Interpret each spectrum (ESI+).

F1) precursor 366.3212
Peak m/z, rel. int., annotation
83.0860, 35, 
85.1018, 361, C6H13+
89.0603, 1000, 
97.1018, 36, 
99.1173, 32, 
107.0707, 77, C4H11O3+
117.0915, 31, 
133.0860, 556, 
138.1278, 134, 
151.0965, 281, C6H15O4+
177.1122, 102, 
195.1227, 887, C8H19O5+
209.1382, 107, C9H21O5+
349.2951, 169, C19H41O5+ (loss of NH3)
Assignment: C19H44NO5+; most likely C19H40O5 as [M+NH4]+. No structure assigned. Class: Organooxygen compounds. tR 635 s.
Structure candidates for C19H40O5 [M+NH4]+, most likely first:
  2-[2-[2-(2-undecoxyethoxy)ethoxy]ethoxy]ethanol, CCCCCCCCCCCOCCOCCOCCOCCO, p=0.49
  not listed, p=0.51

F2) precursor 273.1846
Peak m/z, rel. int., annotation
81.0704, 50, C6H9+
95.0863, 87, C7H11+
107.0858, 61, C8H11+
109.1019, 56, C8H13+
145.1012, 50, C11H13+
157.1019, 88, C12H13+
213.1276, 57, C15H17O+ (loss of C3H8O)
215.1086, 50, 
227.1797, 116, C17H23+ (loss of CH2O2)
245.2673, 79, 
255.1741, 761, C18H23O+ (loss of H2O)
255.2127, 71, 
256.2350, 147, 
273.1851, 1000, C18H25O2+ (precursor)
Assignment: Ion formula C18H25O2+; adduct and structure open. tR 631 s.

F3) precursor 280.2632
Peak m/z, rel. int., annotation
81.0705, 919, C6H9+
83.0861, 466, C6H11+
95.0860, 1000, C7H11+
97.1016, 393, C7H13+
109.1015, 695, C8H13+
121.1014, 280, C9H13+
123.1170, 343, C9H15+
133.1012, 323, C10H13+
135.1169, 245, C10H15+
147.1168, 271, C11H15+
161.1324, 247, 
245.2262, 751, C18H29+ (loss of H2O + NH3)
263.2368, 864, C18H31O+ (loss of NH3)
280.2633, 571, C18H34NO+ (precursor)
Assignment: Ion formula C18H34NO+; adduct and structure open. Class: Fatty Acyls. tR 653 s.

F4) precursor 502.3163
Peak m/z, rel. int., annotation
81.0705, 45, 
85.0654, 66, C5H9O+
91.0548, 110, C7H7+
95.0860, 33, 
109.0651, 42, C7H9O+
111.0808, 90, 
127.0755, 58, 
133.1013, 1000, C10H13+
147.0805, 32, C10H11O+
149.0962, 291, C10H13O+
153.0910, 93, C9H13O2+
171.1017, 174, C9H15O3+
189.1122, 125, C9H17O4+
270.2427, 46, 
Assignment: C29H40O6, [M+NH4]+: CCCc1ccc(C2OC(C(O)CO)C3OC(c4ccc(CCC)cc4)OC(CCC)C3O2)cc1 or an isomer (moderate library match). Compound class: Benzenoids / Benzene and substituted derivatives. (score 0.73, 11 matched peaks). tR 650 s.

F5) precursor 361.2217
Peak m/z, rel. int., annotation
81.0705, 68, C6H9+
83.0861, 33, 
95.0858, 75, C7H11+
97.1016, 121, C7H13+
109.1015, 83, C8H13+
111.0079, 48, C5H3O3+
121.1016, 36, 
123.0810, 37, 
123.1171, 46, C9H15+
129.0183, 1000, C5H5O4+
139.0029, 43, 
149.0234, 126, C8H5O3+
157.0129, 47, C6H5O5+
185.0809, 398, C9H13O4+
Assignment: [M+H]+ of C18H32O7: Tributyl citrate, CCCCOC(=O)CC(O)(CC(=O)OCCCC)C(=O)OCCCC, or an isomer much like it. Class: Carboxylic acids and derivatives. tR 633 s.
Structure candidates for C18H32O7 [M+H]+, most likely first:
  Tributyl citrate, CCCCOC(=O)CC(O)(CC(=O)OCCCC)C(=O)OCCCC, p=0.28
  tris(2-methylpropyl) 2-hydroxypropane-1,2,3-tricarboxylate, CC(C)COC(=O)CC(O)(CC(=O)OCC(C)C)C(=O)OCC(C)C, p=0.04
  not listed, p=0.68

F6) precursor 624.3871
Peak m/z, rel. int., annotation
81.0705, 95, C6H9+
83.0861, 96, C6H11+
85.1019, 44, C6H13+
95.0859, 76, C7H11+
97.1017, 196, C7H13+
107.0859, 66, C8H11+
109.1017, 68, C8H13+
123.0805, 49, 
125.0963, 217, C8H13O+
171.1015, 82, C9H15O3+
189.1121, 151, C9H17O4+
227.1277, 129, C12H19O4+
313.2734, 64, C19H37O3+
483.3678, 1000, C28H51O6+
Assignment: Ion formula C30H59NO10P+; adduct and structure open. Class: Glycerophospholipids. tR 636 s.

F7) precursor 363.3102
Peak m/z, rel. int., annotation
81.0705, 209, C6H9+
83.0861, 392, C6H11+
85.1018, 618, C6H13+
89.0602, 638, 
95.0860, 400, C7H11+
97.1016, 481, C7H13+
109.1015, 741, C8H13+
111.1170, 212, C8H15+
113.1328, 195, C8H17+
117.0913, 1000, C6H13O2+
123.0804, 191, 
123.1169, 319, C9H15+
133.0862, 259, 
195.1230, 210, C8H19O5+
Assignment: C20H43O5+; most likely C20H42O5 as [M+H]+. No structure assigned. tR 649 s.
Structure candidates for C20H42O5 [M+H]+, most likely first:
  CCCCCCCCOCC(C)OCC(C)OCC(C)OCC(C)O, p=0.10
  not listed, p=0.90

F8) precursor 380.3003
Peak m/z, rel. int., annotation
85.1018, 348, C6H13+
87.0446, 539, C4H7O2+
89.0602, 1000, C4H9O2+
99.0808, 103, C6H11O+
103.0394, 393, C4H7O3+
103.0758, 157, C5H11O2+
117.0913, 139, C6H13O2+
133.0860, 544, C6H13O3+
147.1019, 99, C7H15O3+
163.0964, 435, C7H15O4+
195.1228, 802, C8H19O5+
209.1017, 132, C8H17O6+
339.1565, 131, 
363.3113, 205, 
Assignment: C19H42NO6+; most likely C19H38O6 as [M+NH4]+. No structure assigned. Class: Carboxylic acids and derivatives. tR 634 s.
Structure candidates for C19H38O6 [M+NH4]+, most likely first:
  2-[2-[2-(2-undecoxyethoxy)ethoxy]ethoxy]acetic acid, CCCCCCCCCCCOCCOCCOCCOCC(=O)O, p=0.11
  not listed, p=0.89

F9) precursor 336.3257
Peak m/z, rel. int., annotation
81.0704, 888, C6H9+
83.0861, 526, C6H11+
89.0602, 482, 
95.0860, 1000, C7H11+
97.1016, 436, C7H13+
109.1015, 652, C8H13+
121.1014, 335, C9H13+
123.1170, 344, C9H15+
133.1012, 266, C10H13+
135.1169, 267, C10H15+
151.0965, 364, 
301.2886, 434, C22H37+ (loss of H2O + NH3)
319.3002, 680, C22H39O+ (loss of NH3)
336.3259, 306, C22H42NO+ (precursor)
Assignment: C22H42NO+; most likely C22H41NO as [M+H]+. No structure assigned. tR 655 s.

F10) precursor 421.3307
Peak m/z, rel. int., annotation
81.0705, 663, C6H9+
83.0860, 429, C6H11+
89.0603, 373, 
95.0860, 1000, C7H11+
107.0858, 565, C8H11+
109.1015, 815, C8H13+
121.1014, 601, C9H13+
123.0809, 412, 
123.1170, 569, C9H15+
135.1169, 422, C10H15+
299.2731, 400, C22H35+
301.2883, 427, 
385.3098, 863, C26H41O2+ (loss of 2 H2O)
403.3200, 941, 
Assignment: Ion formula C26H45O4+; adduct and structure open. tR 653 s.

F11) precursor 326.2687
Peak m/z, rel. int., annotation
85.1018, 298, C6H13+
89.0603, 317, 
93.0704, 89, C7H9+
95.0497, 179, C6H7O+
95.0861, 25, 
109.1015, 36, 
119.0856, 25, 
121.0651, 633, C8H9O+
139.0753, 30, C8H11O2+
165.0911, 209, C10H13O2+
183.1017, 1000, C10H15O3+
285.2232, 32, 
291.2318, 45, 
308.2661, 41, 
Assignment: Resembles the [M+NH4]+ spectrum of MG 18:3 (m/z 370.2952); the precursor differs by -C2H4O. Ion C19H36NO3+, neutral C19H32O3. The scaffold is a hypothesis. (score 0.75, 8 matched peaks). tR 643 s.

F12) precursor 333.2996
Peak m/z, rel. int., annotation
81.0706, 40, 
85.1017, 498, C6H13+
89.0602, 1000, 
95.0860, 57, C7H11+
97.1020, 32, 
107.0706, 50, C4H11O3+
107.0864, 33, 
109.1016, 69, C8H13+
119.0861, 42, C9H11+
121.1018, 37, 
123.0810, 37, 
133.0860, 211, 
151.0965, 514, C6H15O4+
221.1204, 50, 
Assignment: Ion formula C19H41O4+; adduct and structure open. Class: Organooxygen compounds. tR 652 s.

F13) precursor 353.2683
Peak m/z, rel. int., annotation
81.0706, 193, C6H9+
83.0862, 144, C6H11+
85.1018, 201, C6H13+
89.0602, 303, 
93.0704, 295, C7H9+
95.0859, 258, C7H11+
109.1014, 201, C8H13+
121.0651, 1000, C8H9O+
121.1014, 163, C9H13+
123.0808, 146, 
123.1172, 152, C9H15+
165.0910, 469, C10H13O2+
227.1274, 245, 
353.2667, 244, C21H37O4+ (precursor)
Assignment: C21H37O4+; most likely C21H36O4 as [M+H]+. No structure assigned. tR 643 s.
Structure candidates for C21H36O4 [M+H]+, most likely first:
  2-[2-[2-(4-nonylphenoxy)ethoxy]ethoxy]ethanol, CCCCCCCCCc1ccc(OCCOCCOCCO)cc1, p=0.20
  not listed, p=0.80

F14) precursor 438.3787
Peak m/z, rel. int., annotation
81.0705, 39, 
83.0862, 38, 
85.1018, 236, C6H13+
89.0603, 1000, 
95.0861, 42, C7H11+
98.0969, 36, 
109.1015, 45, C8H13+
117.0913, 41, C6H13O2+
133.0860, 665, 
151.0963, 60, C6H15O4+
177.1120, 125, 
195.1228, 39, 
239.1488, 547, C10H23O6+
421.3524, 217, C23H49O6+ (loss of NH3)
Assignment: C23H52NO6+; most likely C23H48O6 as [M+NH4]+. No structure assigned. Class: Organooxygen compounds. tR 656 s.
Structure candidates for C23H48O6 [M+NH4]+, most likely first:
  2-[2-[2-[2-(2-tridecoxyethoxy)ethoxy]ethoxy]ethoxy]ethanol, CCCCCCCCCCCCCOCCOCCOCCOCCOCCO, p=0.30
  not listed, p=0.70

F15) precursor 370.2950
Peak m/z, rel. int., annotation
85.1017, 260, C6H13+
89.0602, 342, 
91.0546, 30, 
93.0703, 135, C7H9+
95.0495, 57, C6H7O+
121.0649, 1000, C8H9O+
133.0859, 233, 
139.0753, 93, C8H11O2+
147.0804, 52, C10H11O+
165.0909, 686, C10H13O2+
183.1016, 27, 
209.1171, 50, 
227.1275, 984, C12H19O4+
Assignment: C21H40NO4+; most likely C21H36O4 as [M+NH4]+. No structure assigned. Class: Phenol ethers. tR 640 s.
Structure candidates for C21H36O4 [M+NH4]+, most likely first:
  CCCCCCC(C)(C)c1ccc(OCCOCCOCCO)cc1, p=0.29
  not listed, p=0.71

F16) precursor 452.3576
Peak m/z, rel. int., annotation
85.1018, 323, C6H13+
87.0446, 225, C4H7O2+
89.0603, 312, C4H9O2+
95.0857, 125, C7H11+
103.0394, 1000, C4H7O3+
103.0758, 516, C5H11O2+
121.0862, 203, C5H13O3+
131.0704, 188, C6H11O3+
133.0861, 292, C6H13O3+
163.0754, 188, C10H11O2+
207.1223, 299, 
235.1165, 175, 
253.1277, 319, 
435.3304, 129, 
Assignment: C23H50NO7+; most likely C23H46O7 as [M+NH4]+. No structure assigned. tR 646 s.
Structure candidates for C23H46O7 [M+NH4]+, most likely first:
  CCCCCCCCCCCCCOC(=O)COCCOCCOCCOCCO, p=0.42
  CCCCCCCCCCCCCOCCOCCOCCOCCOCC(=O)O, p=0.05
  not listed, p=0.53

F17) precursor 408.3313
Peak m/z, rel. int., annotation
85.1017, 460, C6H13+
87.0446, 546, C4H7O2+
89.0603, 191, 
95.0862, 115, C7H11+
103.0394, 753, C4H7O3+
103.0759, 230, C5H11O2+
111.1173, 110, C8H15+
147.1018, 120, C7H15O3+
163.0965, 1000, C7H15O4+
191.0912, 302, C8H15O5+
209.1018, 642, C8H17O6+
227.2005, 374, 
241.2166, 246, 
391.3054, 149, C21H43O6+ (loss of NH3)
Assignment: C21H46NO6+; most likely C21H42O6 as [M+NH4]+. No structure assigned. tR 646 s.
Structure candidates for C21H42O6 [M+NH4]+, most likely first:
  tridecyl 2-[2-[2-(2-hydroxyethoxy)ethoxy]ethoxy]acetate, CCCCCCCCCCCCCOC(=O)COCCOCCOCCO, p=0.14
  2-[2-[2-(2-tridecoxyethoxy)ethoxy]ethoxy]acetic acid, CCCCCCCCCCCCCOCCOCCOCCOCC(=O)O, p=0.08
  not listed, p=0.78

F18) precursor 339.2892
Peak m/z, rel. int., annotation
81.0705, 205, C6H9+
83.0861, 202, C6H11+
95.0860, 519, C7H11+
97.1017, 188, C7H13+
109.1016, 1000, C8H13+
121.1014, 296, C9H13+
123.1171, 498, C9H15+
137.0962, 313, C9H13O+
137.1325, 197, C10H17+
149.1326, 300, C11H17+
151.1481, 513, C11H19+
163.1482, 203, C12H19+
303.2681, 190, C21H35O+ (loss of 2 H2O)
321.2787, 950, C21H37O2+ (loss of H2O)
Assignment: Level 3: related to FA 18:2, with +C3H6O (+58.0419 Da). So [M+H]+ of C21H38O3. The link is tentative. tR 644 s.

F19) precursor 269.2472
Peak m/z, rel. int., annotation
81.0705, 242, C6H9+
83.0861, 270, C6H11+
95.0860, 395, C7H11+
107.0859, 193, C8H11+
109.1015, 1000, C8H13+
111.1172, 194, C8H15+
121.1014, 214, C9H13+
123.1170, 706, C9H15+
127.1119, 244, C8H15O+
135.1169, 179, C10H15+
137.1325, 400, C10H17+
149.1325, 258, 
163.1481, 232, 
191.1794, 232, C14H23+ (loss of C3H10O2)
Assignment: C17H33O2+; most likely C17H32O2 as [M+H]+. No structure assigned. tR 630 s.

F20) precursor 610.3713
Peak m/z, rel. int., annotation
81.0705, 69, C6H9+
83.0861, 297, C6H11+
95.0860, 130, C7H11+
97.0653, 48, C6H9O+
109.1014, 84, C8H13+
111.0808, 145, C7H11O+
123.0806, 49, 
123.1170, 49, C9H15+
139.0754, 68, C8H11O2+
157.0862, 133, C8H13O3+
175.0968, 220, C8H15O4+
184.0734, 56, C5H15NO4P+
213.1122, 98, C11H17O4+
469.3523, 1000, C27H49O6+
Assignment: Ion formula C29H57NO10P+; adduct and structure open. Class: Glycerophospholipids. tR 630 s.

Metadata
Mass spectrometer: Q Exactive
Run details: run type: blank
Title: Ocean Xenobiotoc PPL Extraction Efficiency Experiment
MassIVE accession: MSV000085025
